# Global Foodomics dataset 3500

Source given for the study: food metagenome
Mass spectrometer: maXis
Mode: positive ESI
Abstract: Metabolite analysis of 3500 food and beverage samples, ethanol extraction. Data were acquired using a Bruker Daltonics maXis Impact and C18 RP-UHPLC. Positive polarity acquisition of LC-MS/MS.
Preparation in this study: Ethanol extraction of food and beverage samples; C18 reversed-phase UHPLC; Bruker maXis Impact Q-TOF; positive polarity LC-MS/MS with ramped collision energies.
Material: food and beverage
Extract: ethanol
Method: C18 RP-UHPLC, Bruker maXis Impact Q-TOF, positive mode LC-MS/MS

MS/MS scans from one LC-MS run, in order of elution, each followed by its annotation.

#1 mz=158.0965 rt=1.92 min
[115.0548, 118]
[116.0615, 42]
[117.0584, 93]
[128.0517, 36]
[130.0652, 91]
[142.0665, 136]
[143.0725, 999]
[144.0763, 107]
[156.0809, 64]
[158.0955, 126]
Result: Peaks explained: 130.0652 C9H8N+, 115.0548 C9H7+. Ion formula C11H12N+; adduct and structure open. May be an in-source fragment. Confidence 1.00.

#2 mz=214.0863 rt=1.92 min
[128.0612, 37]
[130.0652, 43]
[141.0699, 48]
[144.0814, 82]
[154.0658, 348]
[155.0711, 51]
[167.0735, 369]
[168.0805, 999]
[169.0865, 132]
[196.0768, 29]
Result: Main product ions: 168.0805 C12H10N+, 154.0658 C11H8N+. Ion C13H12NO2+, likely [M+H]+ of C13H11NO2; structure open. Confidence 0.95.
Candidates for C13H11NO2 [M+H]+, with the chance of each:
  5-(1H-indol-3-yl)penta-2,4-dienoic acid, O=C(O)C=CC=Cc1c[nH]c2ccccc12, p=0.05
  2-(3H-pyrrolo[1,2-a]indol-3-yl)acetic acid, O=C(O)CC1C=Cn2c1cc1ccccc12, p=0.05
  other, p=0.90

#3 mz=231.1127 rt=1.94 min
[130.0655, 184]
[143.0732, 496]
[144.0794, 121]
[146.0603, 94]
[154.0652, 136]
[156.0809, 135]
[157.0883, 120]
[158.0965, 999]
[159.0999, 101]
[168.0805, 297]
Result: Characteristic ions: 130.0655 indolylmethyl (quinolinium). Neutral formula C13H14N2O2 ([M+H]+); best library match Tetrahydroharman-3-carboxylic acid, SMILES [nH]1c2c(c3ccccc13)CC(C(=O)O)NC2C. Class: Harmala alkaloids.

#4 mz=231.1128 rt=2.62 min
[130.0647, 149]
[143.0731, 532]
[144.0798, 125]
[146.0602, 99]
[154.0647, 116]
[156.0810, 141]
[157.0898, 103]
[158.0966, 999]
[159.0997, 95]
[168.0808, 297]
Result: Fragment formulas: 168.0808 C12H10N+, 158.0966 C11H12N+. Level 2: Tetrahydroharman-3-carboxylic acid | C13H14N2O2 | [M+H]+ | CC1NC(C(=O)O)Cc2c1[nH]c1ccccc21. (Alkaloids and derivatives / Harmala alkaloids)

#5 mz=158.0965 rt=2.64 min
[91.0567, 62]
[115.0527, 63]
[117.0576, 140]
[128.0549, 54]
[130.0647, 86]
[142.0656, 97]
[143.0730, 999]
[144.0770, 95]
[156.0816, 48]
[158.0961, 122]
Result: Assigned ions: 142.0656 C10H8N+, 130.0647 C9H8N+. Ion formula C11H12N+; adduct and structure open. May be an in-source fragment. Confidence 1.00.

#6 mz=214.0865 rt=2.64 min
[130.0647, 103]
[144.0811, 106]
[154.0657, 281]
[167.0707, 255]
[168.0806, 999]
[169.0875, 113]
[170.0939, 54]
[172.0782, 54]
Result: Fragment formulas: 168.0806 C12H10N+, 154.0657 C11H8N+, 144.0811 C10H10N+. Ion C13H12NO2+, likely [M+H]+ of C13H11NO2; structure open. Confidence 0.95.

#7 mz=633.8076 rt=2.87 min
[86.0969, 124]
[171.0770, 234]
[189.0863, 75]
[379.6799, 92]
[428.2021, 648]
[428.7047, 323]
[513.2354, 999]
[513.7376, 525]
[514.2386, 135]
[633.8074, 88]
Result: No annotation.

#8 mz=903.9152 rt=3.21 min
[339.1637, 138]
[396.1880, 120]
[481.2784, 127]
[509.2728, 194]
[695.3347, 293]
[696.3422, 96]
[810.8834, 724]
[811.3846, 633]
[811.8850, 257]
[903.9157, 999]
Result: Unknown.

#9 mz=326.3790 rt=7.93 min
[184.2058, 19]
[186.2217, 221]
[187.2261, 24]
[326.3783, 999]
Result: Main product ions: 186.2217 C12H28N+, 184.2058 C12H26N+. [M]+ of C22H48N: Didecyl-dimethylammonium, CCCCCCCCCC[N+](C)(C)CCCCCCCCCC, or an isomer much like it. Likely class: Organonitrogen compounds. Confidence 0.96.
Candidates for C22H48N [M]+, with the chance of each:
  Didecyl-dimethylammonium, CCCCCCCCCC[N+](C)(C)CCCCCCCCCC, p=0.96
  other, p=0.04

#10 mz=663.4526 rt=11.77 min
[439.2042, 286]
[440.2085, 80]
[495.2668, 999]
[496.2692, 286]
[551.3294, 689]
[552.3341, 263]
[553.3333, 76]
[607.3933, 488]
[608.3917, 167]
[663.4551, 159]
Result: Assigned ions: 607.3933 C38H56O4P+, 551.3294 C34H48O4P+, 495.2668 C30H40O4P+, 439.2042 C26H32O4P+. [M+H]+ of Tris(2,4-di-tert-butylphenyl)phosphate (C42H63O4P); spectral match. CC(C)(C)c1ccc(OP(=O)(Oc2ccc(C(C)(C)C)cc2C(C)(C)C)Oc2ccc(C(C)(C)C)cc2C(C)(C)C)c(C(C)(C)C)c1 Stereochemistry is not determined. (Organic acids and derivatives > Organic phosphoric acids and derivatives)
